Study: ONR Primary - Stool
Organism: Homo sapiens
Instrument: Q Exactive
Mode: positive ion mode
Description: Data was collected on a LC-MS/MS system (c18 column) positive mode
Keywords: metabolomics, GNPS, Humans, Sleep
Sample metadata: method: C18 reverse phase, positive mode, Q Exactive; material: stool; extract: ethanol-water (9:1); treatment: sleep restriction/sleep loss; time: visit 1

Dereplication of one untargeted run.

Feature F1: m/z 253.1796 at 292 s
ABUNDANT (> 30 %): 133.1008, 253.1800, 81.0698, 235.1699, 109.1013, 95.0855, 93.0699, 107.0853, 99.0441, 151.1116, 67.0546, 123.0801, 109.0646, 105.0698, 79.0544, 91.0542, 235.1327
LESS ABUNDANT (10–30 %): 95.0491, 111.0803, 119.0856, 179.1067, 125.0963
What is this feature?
Ion C15H25O3+, likely [M+H]+ of C15H24O3; structure open. Confidence 0.76.
Annotated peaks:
  253.1800 C15H25O3+ precursor
  235.1699 C15H23O2+ (loss of H2O)
  179.1067 C11H15O2+ (loss of C4H10O)
  151.1116 C10H15O+
  133.1008 C10H13+
  119.0856 C9H11+
  111.0803 C7H11O+
  109.1013 C8H13+
  109.0646 C7H9O+
  107.0853 C8H11+
  105.0698 C8H9+
  99.0441 C5H7O2+
  95.0855 C7H11+
  95.0491 C6H7O+
  93.0699 C7H9+
  91.0542 C7H7+
  81.0698 C6H9+
  79.0544 C6H7+
  67.0546 C5H7+

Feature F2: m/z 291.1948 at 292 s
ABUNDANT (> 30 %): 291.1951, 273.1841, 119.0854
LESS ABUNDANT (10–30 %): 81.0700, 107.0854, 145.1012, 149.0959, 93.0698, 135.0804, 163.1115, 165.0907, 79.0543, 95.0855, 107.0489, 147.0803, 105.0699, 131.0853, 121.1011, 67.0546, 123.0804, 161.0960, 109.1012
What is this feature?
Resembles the [M+H-H2O]+ spectrum of FA 18:4;O (m/z 275.2006); the precursor differs by +O. That gives C18H27O3+. The link is tentative.
Annotated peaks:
  291.1951 C18H27O3+ precursor
  273.1841 C18H25O2+ (loss of H2O)
  165.0907 C10H13O2+
  163.1115 C11H15O+
  161.0960 C11H13O+
  149.0959 C10H13O+
  147.0803 C10H11O+
  145.1012 C11H13+
  131.0853 C10H11+
  119.0854 C9H11+
  109.1012 C8H13+
  107.0854 C8H11+
  107.0489 C7H7O+
  105.0699 C8H9+
  95.0855 C7H11+
  93.0698 C7H9+
  81.0700 C6H9+
  79.0543 C6H7+
  67.0546 C5H7+

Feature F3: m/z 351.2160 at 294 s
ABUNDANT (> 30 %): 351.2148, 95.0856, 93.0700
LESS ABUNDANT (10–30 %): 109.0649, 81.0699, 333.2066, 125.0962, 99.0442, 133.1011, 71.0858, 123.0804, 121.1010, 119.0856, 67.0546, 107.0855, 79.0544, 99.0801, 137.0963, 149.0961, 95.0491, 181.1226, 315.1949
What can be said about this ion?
Best ion formula, uncertain: C20H31O5+. Confidence 0.75.
Annotated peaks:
  351.2148 C20H31O5+ precursor
  333.2066 C20H29O4+ (loss of H2O)
  315.1949 C20H27O3+ (loss of 2 H2O)
  181.1226 C11H17O2+
  149.0961 C10H13O+
  137.0963 C9H13O+
  133.1011 C10H13+
  119.0856 C9H11+
  109.0649 C7H9O+
  107.0855 C8H11+
  99.0801 C6H11O+
  99.0442 C5H7O2+
  95.0856 C7H11+
  95.0491 C6H7O+
  93.0700 C7H9+
  81.0699 C6H9+
  79.0544 C6H7+
  71.0858 C5H11+
  67.0546 C5H7+

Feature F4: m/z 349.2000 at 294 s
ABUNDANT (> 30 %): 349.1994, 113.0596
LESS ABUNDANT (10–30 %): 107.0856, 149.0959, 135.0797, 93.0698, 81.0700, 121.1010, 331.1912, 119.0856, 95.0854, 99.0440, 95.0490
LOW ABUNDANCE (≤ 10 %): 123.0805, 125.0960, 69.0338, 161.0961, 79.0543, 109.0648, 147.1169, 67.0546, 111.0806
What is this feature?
Composition C20H29O5+; not identified further. Confidence 1.00.
Annotated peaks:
  349.1994 C20H29O5+ precursor
  331.1912 C20H27O4+ (loss of H2O)
  161.0961 C11H13O+
  149.0959 C10H13O+
  147.1169 C11H15+
  119.0856 C9H11+
  113.0596 C6H9O2+
  111.0806 C7H11O+
  109.0648 C7H9O+
  107.0856 C8H11+
  99.0440 C5H7O2+
  95.0854 C7H11+
  95.0490 C6H7O+
  93.0698 C7H9+
  81.0700 C6H9+
  79.0543 C6H7+
  69.0338 C4H5O+
  67.0546 C5H7+

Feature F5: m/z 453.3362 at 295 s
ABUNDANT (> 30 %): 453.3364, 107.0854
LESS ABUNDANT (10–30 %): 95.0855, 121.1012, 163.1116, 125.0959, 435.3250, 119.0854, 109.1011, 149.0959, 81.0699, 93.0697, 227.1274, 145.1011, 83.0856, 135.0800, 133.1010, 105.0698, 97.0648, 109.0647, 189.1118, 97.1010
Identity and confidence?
Composition C30H45O3+; not identified further. Confidence 1.00.
Annotated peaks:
  453.3364 C30H45O3+ precursor
  435.3250 C30H43O2+ (loss of H2O)
  163.1116 C11H15O+
  149.0959 C10H13O+
  145.1011 C11H13+
  133.1010 C10H13+
  119.0854 C9H11+
  109.1011 C8H13+
  109.0647 C7H9O+
  107.0854 C8H11+
  105.0698 C8H9+
  97.1010 C7H13+
  97.0648 C6H9O+
  95.0855 C7H11+
  93.0697 C7H9+
  83.0856 C6H11+
  81.0699 C6H9+

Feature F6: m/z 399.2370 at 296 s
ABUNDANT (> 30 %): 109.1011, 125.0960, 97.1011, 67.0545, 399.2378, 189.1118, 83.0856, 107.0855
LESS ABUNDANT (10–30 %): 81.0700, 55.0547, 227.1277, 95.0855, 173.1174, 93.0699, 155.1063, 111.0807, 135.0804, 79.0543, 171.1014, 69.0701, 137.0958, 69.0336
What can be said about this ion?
Composition C21H35O7+; not identified further. Confidence 0.94.
Annotated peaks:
  399.2378 C21H35O7+ precursor
  227.1277 C12H19O4+
  189.1118 C9H17O4+
  173.1174 C9H17O3+
  171.1014 C9H15O3+
  155.1063 C9H15O2+
  137.0958 C9H13O+
  111.0807 C7H11O+
  109.1011 C8H13+
  107.0855 C8H11+
  97.1011 C7H13+
  95.0855 C7H11+
  93.0699 C7H9+
  83.0856 C6H11+
  81.0700 C6H9+
  79.0543 C6H7+
  69.0701 C5H9+
  69.0336 C4H5O+
  67.0545 C5H7+
  55.0547 C4H7+

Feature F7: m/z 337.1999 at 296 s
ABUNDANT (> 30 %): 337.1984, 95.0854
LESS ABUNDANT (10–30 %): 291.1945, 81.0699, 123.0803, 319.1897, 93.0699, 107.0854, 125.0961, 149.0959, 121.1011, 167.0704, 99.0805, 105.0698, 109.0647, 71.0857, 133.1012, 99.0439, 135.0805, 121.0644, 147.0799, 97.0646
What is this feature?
No annotation.

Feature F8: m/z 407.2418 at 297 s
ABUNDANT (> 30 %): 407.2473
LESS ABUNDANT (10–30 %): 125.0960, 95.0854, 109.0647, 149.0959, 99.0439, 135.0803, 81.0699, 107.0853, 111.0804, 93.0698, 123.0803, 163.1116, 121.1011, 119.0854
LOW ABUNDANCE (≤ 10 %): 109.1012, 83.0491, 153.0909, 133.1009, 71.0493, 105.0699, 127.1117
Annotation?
No annotation.

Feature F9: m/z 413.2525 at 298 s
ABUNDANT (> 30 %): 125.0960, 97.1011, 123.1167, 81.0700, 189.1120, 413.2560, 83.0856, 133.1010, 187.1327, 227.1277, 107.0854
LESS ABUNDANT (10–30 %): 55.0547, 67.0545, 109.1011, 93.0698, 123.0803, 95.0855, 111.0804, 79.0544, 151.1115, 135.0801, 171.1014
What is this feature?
Unassigned.

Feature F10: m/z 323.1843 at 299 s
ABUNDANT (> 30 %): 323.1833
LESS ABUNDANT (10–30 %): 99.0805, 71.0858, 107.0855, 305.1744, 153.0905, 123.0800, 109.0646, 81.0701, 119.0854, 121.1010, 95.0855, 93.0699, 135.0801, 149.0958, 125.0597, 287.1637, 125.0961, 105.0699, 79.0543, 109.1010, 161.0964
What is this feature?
Best ion formula, uncertain: C18H27O5+. This ion alone may not settle the call. Confidence 0.77.
Annotated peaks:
  323.1833 C18H27O5+ precursor
  305.1744 C18H25O4+ (loss of H2O)
  287.1637 C18H23O3+ (loss of 2 H2O)
  161.0964 C11H13O+
  153.0905 C9H13O2+
  149.0958 C10H13O+
  125.0597 C7H9O2+
  119.0854 C9H11+
  109.1010 C8H13+
  109.0646 C7H9O+
  107.0855 C8H11+
  105.0699 C8H9+
  99.0805 C6H11O+
  95.0855 C7H11+
  93.0699 C7H9+
  81.0701 C6H9+
  79.0543 C6H7+
  71.0858 C5H11+

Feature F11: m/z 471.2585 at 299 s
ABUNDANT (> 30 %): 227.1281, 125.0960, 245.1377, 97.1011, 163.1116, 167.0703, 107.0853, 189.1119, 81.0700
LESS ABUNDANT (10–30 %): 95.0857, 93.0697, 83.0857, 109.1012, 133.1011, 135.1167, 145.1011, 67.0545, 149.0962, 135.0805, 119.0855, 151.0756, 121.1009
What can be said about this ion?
Best ion formula, uncertain: C24H39O9+. Confidence 0.89.
Annotated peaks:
  245.1377 C12H21O5+
  227.1281 C12H19O4+
  189.1119 C9H17O4+
  167.0703 C9H11O3+
  163.1116 C11H15O+
  151.0756 C9H11O2+
  149.0962 C10H13O+
  145.1011 C11H13+
  135.1167 C10H15+
  133.1011 C10H13+
  119.0855 C9H11+
  109.1012 C8H13+
  107.0853 C8H11+
  97.1011 C7H13+
  95.0857 C7H11+
  93.0697 C7H9+
  83.0857 C6H11+
  81.0700 C6H9+
  67.0545 C5H7+

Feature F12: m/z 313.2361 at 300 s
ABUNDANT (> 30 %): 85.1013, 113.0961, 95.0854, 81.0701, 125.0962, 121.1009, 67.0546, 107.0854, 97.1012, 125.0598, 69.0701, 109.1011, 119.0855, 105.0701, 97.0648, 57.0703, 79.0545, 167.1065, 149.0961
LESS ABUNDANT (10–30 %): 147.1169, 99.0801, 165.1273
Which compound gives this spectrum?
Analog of FA 18:3;O; mass difference +18.0106, +H2O. That gives C18H33O4+. Treat the relationship as a lead only.
Annotated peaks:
  165.1273 C11H17O+
  149.0961 C10H13O+
  147.1169 C11H15+
  125.0598 C7H9O2+
  119.0855 C9H11+
  113.0961 C7H13O+
  109.1011 C8H13+
  107.0854 C8H11+
  105.0701 C8H9+
  99.0801 C6H11O+
  97.1012 C7H13+
  97.0648 C6H9O+
  95.0854 C7H11+
  85.1013 C6H13+
  81.0701 C6H9+
  79.0545 C6H7+
  69.0701 C5H9+
  67.0546 C5H7+
  57.0703 C4H9+
